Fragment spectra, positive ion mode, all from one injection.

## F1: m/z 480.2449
strong (>30%): 151.1120 [C10H15O+] 97.0650 [C6H9O+] 107.0857 [C8H11+]
medium (5-30%): 109.1013 [C8H13+] 123.1169 [C9H15+] 85.0287 [C4H5O2+] 81.0703 [C6H9+] 133.0497 [C5H9O4+] 145.0493 [C6H9O4+] 97.0286 [C5H5O2+] 133.1014 [C10H13+] 93.0701 [C7H9+] 115.0392 [C5H7O3+] 127.0388 [C6H7O3+]
weak (<5%): 109.0648 83.0494 105.0692 129.0544 91.0544 255.8553
Interpretation: C21H38NO11+; most likely C21H34O11 as [M+NH4]+. No structure assigned. Retention 2.5 min.

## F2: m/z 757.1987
strong (>30%): 163.0392 [C9H7O3+] 147.0441 [C9H7O2+] 329.0658 [C17H13O7+] 313.0703 [C17H13O6+] 299.0550 [C16H11O6+] 283.0598 [C16H11O5+]
medium (5-30%): 353.0664 [C19H13O7+] 337.0707 [C19H13O6+] 449.1091 [C21H21O11+] 433.1125 [C21H21O10+] 367.0816 [C20H15O7+] 383.0771 [C20H15O8+] 431.0991 [C21H19O10+] 379.0810 [C21H15O7+] 415.1017 [C21H19O9+] 413.0862 [C21H17O9+] 395.0770 [C21H15O8+] 119.0490 [C8H7O+] 397.0914 [C21H17O8+] 377.0662 [C21H13O7+] 145.0287 [C9H5O2+] 325.0718 [C18H13O6+] 309.0753 [C18H13O5+] 339.0873 [C19H15O6+]
weak (<5%): 365.0660 [C20H13O7+] 307.0824 [C15H15O7+] 349.0724 311.0535
Interpretation: C36H37O18+; most likely C36H36O18 as [M+H]+. No structure assigned. Likely class: Flavonoids. Retention 2.5 min.

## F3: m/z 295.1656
strong (>30%): 121.0285 [C7H5O2+] 130.0864 [C6H12NO2+] 250.1074 [C13H16NO4+]
medium (5-30%): 84.0810 [C5H10N+]
Interpretation: Best formula C15H22N2O4 as [M+H]+; not identified further. Retention 2.6 min.

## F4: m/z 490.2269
strong (>30%): 490.2264 [C20H37NNaO11+ precursor] 310.1623 [C14H25NNaO5+]
medium (5-30%): 312.1779 [C14H27NNaO5+] 328.1731 [C14H27NNaO6+] 207.1381 [C13H19O2+] 203.0527 [C6H12NaO6+]
weak (<5%): 222.1467 [C11H21NNaO2+] 208.1311 [C10H19NNaO2+] 154.0476 [C5H9NNaO3+] 225.1493 [C13H21O3+] 189.1279
Interpretation: C20H37NNaO11+; most likely C20H37NO11 as [M+Na]+. No structure assigned. Likely class: Organooxygen compounds. Retention 2.6 min.

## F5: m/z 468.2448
strong (>30%): 306.1911 [C14H28NO6+]
medium (5-30%): 120.0656 [C4H10NO3+] 288.1804 [C14H26NO5+] 198.1490 [C11H20NO2+] 274.1655 [C13H24NO5+]
weak (<5%): 256.1550 [C13H22NO4+] 124.1123 [C8H14N+] 97.1014 184.1337 79.0545 109.1012 170.1175 107.0855 104.0707
Interpretation: Ion formula C20H38NO11+; adduct and structure open. Likely class: Fatty Acyls. Retention 2.6 min.

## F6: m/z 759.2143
strong (>30%): 165.0549 [C9H9O3+] 313.0706 [C17H13O6+] 283.0600 [C16H11O5+]
medium (5-30%): 337.0707 [C19H13O6+] 415.1023 [C21H19O9+] 367.0821 [C20H15O7+] 433.1131 [C21H21O10+] 379.0825 [C21H15O7+] 397.0923 [C21H17O8+] 361.0717 [C21H13O6+]
weak (<5%): 309.0980 [C15H17O7+] 183.0650 [C9H11O4+] 323.0898 271.0619
Interpretation: C36H39O18+; most likely C36H38O18 as [M+H]+. No structure assigned. Retention 2.6 min.

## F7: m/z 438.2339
strong (>30%): 109.1013 [C8H13+] 85.0287 [C4H5O2+] 115.0391 [C5H7O3+]
medium (5-30%): 97.0285 [C5H5O2+] 127.0392 [C6H7O3+] 145.0495 [C6H9O4+] 133.0496 [C5H9O4+] 315.1332 81.0702 [C6H9+] 259.0813 109.0278 [C6H5O2+] 251.1655
Interpretation: C19H36NO10+; most likely C19H32O10 as [M+NH4]+. No structure assigned. Retention 2.6 min.

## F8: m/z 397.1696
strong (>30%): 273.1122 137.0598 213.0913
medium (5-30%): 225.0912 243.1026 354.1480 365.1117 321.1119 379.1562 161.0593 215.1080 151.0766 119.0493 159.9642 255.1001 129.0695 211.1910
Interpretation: Unassigned. Retention 2.6 min.

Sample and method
Sample origin: Cucumis melo
Mass spectrometer: Q Exactive
Study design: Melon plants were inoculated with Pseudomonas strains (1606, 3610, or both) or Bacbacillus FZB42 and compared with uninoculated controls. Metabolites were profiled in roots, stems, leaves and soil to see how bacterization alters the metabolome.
This injection: material: stem 5; treatment: Pseudomonas 3610
Project: bacterized plants
MassIVE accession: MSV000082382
